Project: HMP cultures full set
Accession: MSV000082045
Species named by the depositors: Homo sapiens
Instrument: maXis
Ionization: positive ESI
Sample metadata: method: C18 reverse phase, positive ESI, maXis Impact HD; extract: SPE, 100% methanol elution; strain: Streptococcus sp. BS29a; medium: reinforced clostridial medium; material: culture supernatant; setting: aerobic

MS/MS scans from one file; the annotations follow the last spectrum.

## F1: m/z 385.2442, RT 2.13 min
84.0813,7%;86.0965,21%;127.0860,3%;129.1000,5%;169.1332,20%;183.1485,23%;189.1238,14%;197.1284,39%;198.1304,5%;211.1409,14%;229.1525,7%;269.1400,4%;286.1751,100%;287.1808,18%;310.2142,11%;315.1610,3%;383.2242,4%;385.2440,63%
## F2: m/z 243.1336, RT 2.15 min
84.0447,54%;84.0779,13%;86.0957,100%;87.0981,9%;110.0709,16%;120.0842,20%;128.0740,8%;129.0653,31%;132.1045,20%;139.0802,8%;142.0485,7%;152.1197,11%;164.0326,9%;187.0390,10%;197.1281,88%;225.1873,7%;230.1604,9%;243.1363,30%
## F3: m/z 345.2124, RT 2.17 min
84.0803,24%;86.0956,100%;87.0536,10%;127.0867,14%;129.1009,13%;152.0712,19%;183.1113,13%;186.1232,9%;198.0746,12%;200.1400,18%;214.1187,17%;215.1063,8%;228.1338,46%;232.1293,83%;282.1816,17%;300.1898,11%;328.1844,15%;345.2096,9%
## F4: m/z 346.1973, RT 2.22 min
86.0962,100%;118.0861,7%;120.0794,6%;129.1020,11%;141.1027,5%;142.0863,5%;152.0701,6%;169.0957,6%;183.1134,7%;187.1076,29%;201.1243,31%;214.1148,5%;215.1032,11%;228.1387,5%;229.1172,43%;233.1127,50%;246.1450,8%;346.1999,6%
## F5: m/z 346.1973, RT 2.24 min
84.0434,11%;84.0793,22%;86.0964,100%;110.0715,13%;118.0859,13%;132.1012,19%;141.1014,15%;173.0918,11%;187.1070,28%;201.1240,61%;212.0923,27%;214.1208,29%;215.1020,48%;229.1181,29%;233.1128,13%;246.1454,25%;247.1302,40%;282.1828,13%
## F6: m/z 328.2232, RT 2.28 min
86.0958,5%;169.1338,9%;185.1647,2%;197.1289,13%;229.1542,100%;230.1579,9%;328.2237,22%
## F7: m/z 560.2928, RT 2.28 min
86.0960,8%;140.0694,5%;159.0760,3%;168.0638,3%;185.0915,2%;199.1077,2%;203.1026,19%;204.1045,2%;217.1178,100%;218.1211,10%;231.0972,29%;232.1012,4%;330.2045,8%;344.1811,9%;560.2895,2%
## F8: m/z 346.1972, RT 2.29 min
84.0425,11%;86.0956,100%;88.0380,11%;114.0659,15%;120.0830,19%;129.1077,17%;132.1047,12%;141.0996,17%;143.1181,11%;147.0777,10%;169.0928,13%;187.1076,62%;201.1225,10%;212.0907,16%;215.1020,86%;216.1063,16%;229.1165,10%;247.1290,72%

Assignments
F1 (385.2442): C18H33N4O5+; most likely C18H32N4O5 as [M+H]+. No structure assigned.
Peak assignments: 84.0813 = C5H10N+; 86.0965 = C5H12N+; 169.1332 = C9H17N2O+; 183.1485 = C10H19N2O+; 189.1238 = C8H17N2O3+; 197.1284 = C10H17N2O2+; 211.1409 = C6H19N4O4+; 229.1525 = C11H21N2O3+; 286.1751 = C13H24N3O4+; 385.2440 = precursor
Structure candidates for C18H32N4O5 [M+H]+, most likely first: CC(C)CC(NC(=O)C1CCCN1C(=O)C(N)C(C)C)C(=O)NCC(=O)O (in silico) 0.15; CCC(C)C(NC(=O)C1CCCN1C(=O)C(N)C(C)C)C(=O)NCC(=O)O (in silico) 0.04; something else 0.81
F2 (243.1336): C11H19N2O4+; most likely C11H18N2O4 as [M+H]+. No structure assigned.
Peak assignments: 84.0447 = C4H6NO+; 86.0957 = C5H12N+; 129.0653 = C5H9N2O2+; 142.0485 = C6H8NO3+; 197.1281 = C10H17N2O2+
Structure candidates for C11H18N2O4 [M+H]+, most likely first: Pyroglutamylleucine, CC(C)CC(NC(=O)C1CCC(=O)N1)C(=O)O 0.15; 2-[(5-oxopyrrolidine-2-carbonyl)amino]hexanoic acid, CCCCC(NC(=O)C1CCC(=O)N1)C(=O)O 0.06; PyroglutamylIsoleucine, CCC(C)C(NC(=O)C1CCC(=O)N1)C(=O)O 0.04; something else 0.75
F3 (345.2124): Best ion formula, uncertain: C15H29N4O5+.
Peak assignments: 84.0803 = C5H10N+; 86.0956 = C5H12N+; 127.0867 = C6H11N2O+; 129.1009 = C6H13N2O+; 152.0712 = C8H10NO2+; 183.1113 = C9H15N2O2+; 186.1232 = C8H16N3O2+; 198.0746 = C9H12NO4+; 214.1187 = C9H16N3O3+; 228.1338 = C10H18N3O3+; 232.1293 = C9H18N3O4+; 282.1816 = C14H24N3O3+; 300.1898 = C14H26N3O4+; 328.1844 = C15H26N3O5+; 345.2096 = precursor
F4 (346.1973): C15H28N3O6+; most likely C15H27N3O6 as [M+H]+. No structure assigned.
Peak assignments: 86.0962 = C5H12N+; 118.0861 = C5H12NO2+; 120.0794 = C8H10N+; 129.1020 = C6H13N2O+; 141.1027 = C7H13N2O+; 142.0863 = C7H12NO2+; 152.0701 = C8H10NO2+; 169.0957 = C8H13N2O2+; 183.1134 = C9H15N2O2+; 187.1076 = C8H15N2O3+; 201.1243 = C12H15N3+•; 215.1032 = C9H15N2O4+; 229.1172 = C10H17N2O4+; 233.1127 = C9H17N2O5+; 346.1999 = precursor
Structure candidates for C15H27N3O6 [M+H]+, most likely first: Ile-Asp-Val, CCC(C)C(N)C(=O)NC(CC(=O)O)C(=O)NC(C(=O)O)C(C)C 0.48; Leu-Asp-Val, CC(C)CC(N)C(=O)NC(CC(=O)O)C(=O)NC(C(=O)O)C(C)C 0.17; something else 0.35
F5 (346.1973): C15H28N3O6+; most likely C15H27N3O6 as [M+H]+. No structure assigned.
Peak assignments: 84.0434 = C4H6NO+; 84.0793 = C5H10N+; 86.0964 = C5H12N+; 110.0715 = C5H8N3+; 118.0859 = C5H12NO2+; 132.1012 = C6H14NO2+; 141.1014 = C7H13N2O+; 173.0918 = C7H13N2O3+; 187.1070 = C8H15N2O3+; 201.1240 = C9H17N2O3+; 212.0923 = C10H14NO4+; 214.1208 = C14H16NO+; 215.1020 = C9H15N2O4+; 229.1181 = C10H17N2O4+; 233.1128 = C9H17N2O5+; 247.1302 = C13H17N3O2+•
Structure candidates for C15H27N3O6 [M+H]+, most likely first: Val-Asp-Ile, CCC(C)C(NC(=O)C(CC(=O)O)NC(=O)C(N)C(C)C)C(=O)O 0.06; Val-Asp-Leu, CC(C)CC(NC(=O)C(CC(=O)O)NC(=O)C(N)C(C)C)C(=O)O 0.04; Asp-Leu-Val, CC(C)CC(NC(=O)C(N)CC(=O)O)C(=O)NC(C(=O)O)C(C)C 0.03; something else 0.87
F6 (328.2232): C16H30N3O4+; most likely C16H29N3O4 as [M+H]+. No structure assigned.
Peak assignments: 86.0958 = C5H12N+; 169.1338 = C9H17N2O+; 197.1289 = C10H17N2O2+; 229.1542 = C11H21N2O3+; 328.2237 = precursor
Structure candidates for C16H29N3O4 [M+H]+, most likely first: Diprotin B, CC(C)CC(NC(=O)C1CCCN1C(=O)C(N)C(C)C)C(=O)O 0.50; CCC(C)C(NC(=O)C1CCCN1C(=O)C(N)C(C)C)C(=O)O 0.31; something else 0.19
F7 (560.2928): C24H42N5O10+; most likely C24H41N5O10 as [M+H]+. No structure assigned.
Peak assignments: 86.0960 = C5H12N+; 140.0694 = C7H10NO2+; 203.1026 = C8H15N2O4+; 217.1178 = C9H17N2O4+; 231.0972 = C9H15N2O5+; 330.2045 = C20H28NO3+; 344.1811 = C15H26N3O6+; 560.2895 = precursor
Structure candidates for C24H41N5O10 [M+H]+, most likely first: CCC(C)C(NC(=O)C(CCC(=O)O)NC(=O)C(N)C(C)O)C(=O)N1CCCC1C(=O)NC(C(=O)O)C(C)O (in silico) 0.12; CC(C)CC(NC(=O)C(CCC(=O)O)NC(=O)C(N)C(C)O)C(=O)N1CCCC1C(=O)NC(C(=O)O)C(C)O (in silico) 0.07; something else 0.81
F8 (346.1972): Ion formula C15H28N3O6+; adduct and structure open.
Peak assignments: 86.0956 = C5H12N+; 88.0380 = C3H6NO2+; 114.0659 = C4H8N3O+; 143.1181 = C7H15N2O+; 187.1076 = C8H15N2O3+; 201.1225 = C9H17N2O3+; 212.0907 = C10H14NO4+; 215.1020 = C9H15N2O4+; 229.1165 = C10H17N2O4+; 247.1290 = C10H19N2O5+
Structure candidates for C15H27N3O6 [M+H]+, most likely first: Leu-Asp-Val, CC(C)CC(N)C(=O)NC(CC(=O)O)C(=O)NC(C(=O)O)C(C)C 0.09; Val-Asp-Ile, CCC(C)C(NC(=O)C(CC(=O)O)NC(=O)C(N)C(C)C)C(=O)O 0.07; Ile-Asp-Val, CCC(C)C(N)C(=O)NC(CC(=O)O)C(=O)NC(C(=O)O)C(C)C 0.06; something else 0.78
